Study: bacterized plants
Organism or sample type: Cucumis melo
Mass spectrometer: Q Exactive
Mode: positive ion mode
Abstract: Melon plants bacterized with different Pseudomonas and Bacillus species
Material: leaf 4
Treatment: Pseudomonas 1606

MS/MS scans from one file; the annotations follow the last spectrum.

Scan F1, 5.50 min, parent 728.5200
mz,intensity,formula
81.0700,6,C6H9+
86.0967,13,C5H12N+
93.0700,2,
95.0856,5,C7H11+
125.0002,5,C2H6O4P+
184.0735,100,C5H15NO4P+
573.4884,2,
599.5010,15,
Scan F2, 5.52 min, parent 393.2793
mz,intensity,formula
79.0545,17,C6H7+
81.0701,51,C6H9+
91.0543,22,C7H7+
93.0699,79,C7H9+
95.0492,48,C6H7O+
95.0856,64,C7H11+
105.0700,67,C8H9+
107.0856,56,C8H11+
109.0652,21,C7H9O+
109.1012,32,C8H13+
117.0700,14,C9H9+
119.0856,100,C9H11+
121.0649,27,C8H9O+
121.1012,46,C9H13+
131.0855,45,C10H11+
133.1013,68,C10H13+
135.1170,32,C10H15+
142.0776,13,C11H10+•
143.0856,32,C11H11+
145.1013,85,C11H13+
147.1168,34,C11H15+
157.1014,72,C12H13+
159.1170,71,C12H15+
161.0964,31,C11H13O+
161.1327,14,C12H17+
169.1013,28,C13H13+
171.1167,30,C13H15+
173.1326,36,C13H17+
175.1481,30,C13H19+
183.1171,26,C14H15+
185.1325,19,C14H17+
187.1478,21,C14H19+
197.1327,19,C15H17+
201.1639,16,C15H21+
209.1326,17,C16H17+
211.1477,14,C16H19+
Scan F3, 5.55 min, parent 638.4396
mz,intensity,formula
81.0701,11,C6H9+
83.0857,17,C6H11+
85.1014,6,C6H13+
93.0700,5,C7H9+
95.0856,12,C7H11+
97.0649,4,C6H9O+
97.1012,6,C7H13+
107.0856,5,C8H11+
109.1012,9,C8H13+
111.0805,3,
121.1011,4,
123.1168,4,
149.1326,21,C11H17+
167.1432,13,C11H19O+
185.1535,4,
228.1962,6,C13H26NO2+
239.2368,5,C16H31O+
241.1799,24,C14H25O3+
259.1906,3,
313.2731,7,C19H37O3+
497.4204,100,C30H57O5+
Scan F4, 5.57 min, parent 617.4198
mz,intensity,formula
81.0700,39,C6H9+
83.0857,51,C6H11+
91.0543,33,C7H7+
93.0700,71,C7H9+
95.0491,26,C6H7O+
95.0856,37,C7H11+
97.0649,35,C6H9O+
105.0699,66,C8H9+
107.0856,92,C8H11+
109.1012,33,C8H13+
119.0856,73,C9H11+
121.1013,90,C9H13+
123.0804,27,C8H11O+
131.0856,45,C10H11+
133.1013,52,C10H13+
143.0858,38,C11H11+
145.1013,86,C11H13+
147.0806,27,C10H11O+
147.1168,26,C11H15+
149.0964,28,C10H13O+
157.1014,71,C12H13+
159.0807,24,C11H11O+
159.1170,50,C12H15+
163.1119,48,C11H15O+
165.0911,46,C10H13O2+
167.1068,100,C10H15O2+
169.1014,35,C13H13+
171.1171,44,C13H15+
181.1221,45,C11H17O2+
183.1170,34,C14H15+
195.1172,34,C15H15+
197.1325,37,C15H17+
209.1326,31,C16H17+
221.1539,74,C14H21O2+
223.1492,24,C17H19+
233.1539,36,C15H21O2+
Scan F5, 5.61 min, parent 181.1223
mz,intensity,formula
79.0546,4,
81.0337,3,
81.0701,3,
83.0493,27,C5H7O+
93.0699,3,
95.0492,8,C6H7O+
97.0649,14,C6H9O+
107.0853,4,
116.9719,9,
121.1011,7,C9H13+
125.0598,88,C7H9O2+
135.1169,4,C10H15+
139.9880,5,
145.1013,7,C11H13+
163.1119,100,C11H15O+
164.0818,5,
181.1223,44,precursor
Scan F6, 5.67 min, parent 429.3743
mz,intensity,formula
81.0703,5,C6H9+
85.1015,9,C6H13+
91.0542,3,
93.0700,2,
95.0857,20,C7H11+
97.1012,3,
105.0699,4,
107.0855,3,
109.1013,11,C8H13+
121.1013,4,
123.1167,3,
131.0853,4,C10H11+
133.1012,16,C10H13+
135.1165,5,C10H15+
145.1012,3,
147.1168,3,
151.0760,4,
157.1014,12,C12H13+
159.1164,5,C12H15+
163.1121,9,C11H15O+
191.1065,3,
197.1316,3,
199.1479,4,C15H19+
205.1225,3,
211.1490,4,C16H19+
213.7597,2,
239.1802,3,
253.1962,3,
317.2820,3,
341.3983,3,
364.4304,3,
393.3512,21,C29H45+
397.0657,2,
407.8848,2,
411.3620,100,C29H47O+
429.3740,22,precursor
Scan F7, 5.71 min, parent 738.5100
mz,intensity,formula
79.0488,7,
79.0542,15,C6H7+
81.0702,38,C6H9+
91.0544,12,C7H7+
93.0702,37,C7H9+
95.0856,35,C7H11+
105.0704,8,C8H9+
107.0855,12,C8H11+
109.1011,7,C8H13+
119.0856,9,C9H11+
121.1016,13,C9H13+
122.9034,5,
133.1013,11,C10H13+
135.1165,27,C10H15+
159.1156,8,
169.1767,6,
196.8388,7,
236.1496,24,C10H22NO5+
304.2658,6,
446.1049,8,
595.4709,100,
597.4882,62,C39H65O4+
Scan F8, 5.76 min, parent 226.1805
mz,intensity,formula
79.0546,28,C6H7+
81.0701,96,C6H9+
83.0856,20,C6H11+
91.0543,20,C7H7+
93.0700,37,C7H9+
95.0857,86,C7H11+
97.0649,16,C6H9O+
97.1011,13,C7H13+
105.0700,13,C8H9+
107.0856,65,C8H11+
109.0644,4,
109.1014,18,C8H13+
111.0804,16,C7H11O+
114.0913,7,C6H12NO+
114.9562,22,
115.9642,6,
116.9720,17,
117.0699,5,C9H9+
119.0859,4,C9H11+
121.1013,28,C9H13+
125.0958,4,C8H13O+
131.0855,54,C10H11+
132.9671,4,
133.9754,4,
135.0804,5,
145.1014,11,C11H13+
147.1169,15,C11H15+
149.1324,23,C11H17+
161.9700,29,
163.1482,45,C12H19+
173.1326,100,C13H17+
180.1751,21,C12H22N+
191.1433,22,C13H19O+
208.1696,5,C13H22NO+
209.1537,30,C13H21O2+
226.1798,40,precursor
Scan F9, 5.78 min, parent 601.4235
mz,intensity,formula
81.0701,12,C6H9+
93.0700,23,C7H9+
95.0856,16,C7H11+
105.0699,20,C8H9+
107.0856,22,C8H11+
109.1012,13,C8H13+
119.0856,34,C9H11+
121.1012,21,C9H13+
123.0804,13,C8H11O+
131.0856,14,C10H11+
133.1012,25,C10H13+
135.0805,9,C9H11O+
135.1168,8,C10H15+
137.0962,11,C9H13O+
143.0856,11,C11H11+
145.1013,31,C11H13+
147.0805,21,C10H11O+
147.1168,10,C11H15+
157.1014,24,C12H13+
159.1170,23,C12H15+
161.1327,8,C12H17+
163.1118,12,C11H15O+
165.0911,60,C10H13O2+
169.1015,10,C13H13+
171.1169,18,C13H15+
173.1326,10,C13H17+
181.1222,11,C11H17O2+
183.1168,12,C14H15+
185.1326,12,C14H17+
197.1326,14,C15H17+
203.1432,26,C14H19O+
209.1326,9,C16H17+
221.1538,100,C14H21O2+
222.1573,11,
441.2954,10,
601.4219,11,precursor
Scan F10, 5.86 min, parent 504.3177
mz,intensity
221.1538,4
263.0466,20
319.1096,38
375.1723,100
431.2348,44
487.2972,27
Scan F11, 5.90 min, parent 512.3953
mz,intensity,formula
81.0701,29,C6H9+
83.0857,38,C6H11+
95.0857,30,C7H11+
97.1012,30,C7H13+
99.0442,50,C5H7O2+
107.0854,7,C8H11+
109.1013,42,C8H13+
111.0803,27,C7H11O+
111.1171,34,C8H15+
113.0598,67,C6H9O2+
117.0546,8,C5H9O3+
121.1013,9,C9H13+
123.0807,7,C8H11O+
123.1167,18,C9H15+
125.0598,47,C7H9O2+
127.0757,14,C7H11O2+
135.1171,8,C10H15+
137.0599,17,C8H9O2+
137.1327,8,C10H17+
139.0756,8,C8H11O2+
149.0958,8,C10H13O+
153.0544,15,C8H9O3+
155.0706,40,C8H11O3+
317.3197,8,C23H41+
323.3310,30,C22H43O+
333.3147,8,C23H41O+
335.3311,20,C23H43O+
361.3097,8,C24H41O2+
363.3253,16,C24H43O2+
379.3575,100,C25H47O2+
389.3409,18,C26H45O2+
403.3580,8,C27H47O2+
407.3550,7,
421.3674,39,C27H49O3+
431.3541,14,
449.3638,18,C28H49O4+
Scan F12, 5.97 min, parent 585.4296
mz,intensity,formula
79.0544,17,
81.0701,44,
91.0542,25,
93.0699,69,C7H9+
95.0856,36,C7H11+
105.0699,85,C8H9+
107.0855,58,C8H11+
109.1012,34,C8H13+
119.0856,100,C9H11+
121.1012,93,C9H13+
131.0856,36,C10H11+
133.1012,78,C10H13+
135.1168,29,C10H15+
137.0962,12,
143.0855,30,C11H11+
145.1012,92,C11H13+
147.1168,56,C11H15+
157.1013,57,C12H13+
159.1170,53,C12H15+
161.1327,14,C12H17+
167.1068,38,
169.1013,25,C13H13+
171.1169,40,C13H15+
173.1326,26,C13H17+
175.1483,25,C13H19+
183.1169,22,C14H15+
185.1326,21,C14H17+
187.1476,14,C14H19+
195.1169,18,C15H15+
197.1325,23,C15H17+
199.1482,14,C15H19+
209.1326,24,C16H17+
211.1482,21,C16H19+
213.1637,16,
221.1539,15,C14H21O2+
223.1483,15,C17H19+

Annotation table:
F1 (728.5200): PC 32:3, C40H74NO8P, [M+H]+; phosphatidylcholine by its class-specific fragments.
F2 (393.2793): Likely formula C27H36O2 ([M+H]+, ion C27H37O2+). Class: Prenol lipids.
Structure candidates for C27H36O2 [M+H]+, most likely first: 0.37 3-hydroxy-10'-apo-alpha-carotenal, CC(C=CC=O)=CC=CC=C(C)C=CC=C(C)C=CC1C(C)=CC(O)CC1(C)C; 0.63 not listed
F3 (638.4396): Composition C32H65NO9P+; not identified further. Class: Glycerophospholipids.
F4 (617.4198): Ion formula probably C40H57O5+.
F5 (181.1223): Composition C11H17O2+; not identified further.
F6 (429.3743): Composition C29H49O2+; not identified further. Class: Steroids and steroid derivatives.
F7 (738.5100): Level 3: PE 36:5 | C41H72NO8P | [M+H]+.
F8 (226.1805): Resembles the [M+H-H2O]+ spectrum of Brassylic acid (O=C(O)CCCCCCCCCCCC(=O)O, m/z 227.1642); the precursor differs by +HN -O. Ion formula C13H24NO2+. Suggests O replaced by NH (such as acid to amide). The formula is firmer than the structure.
F9 (601.4235): Composition C40H57O4+; not identified further. Class: Prenol lipids.
F10 (504.3177): Not annotated.
F11 (512.3953): Composition C29H54NO6+; not identified further.
F12 (585.4296): Tentative: Antheraxanthin (C40H56O3, [M+H]+), C(C=CC(C)=CC=CC=C(C)C=CC=C(C)C=CC1=C(C)CC(O)CC1(C)C)=C(C)C=CC12OC1(C)CC(O)CC2(C)C, or a close isomer. Class: Lipids and lipid-like molecules / Prenol lipids.
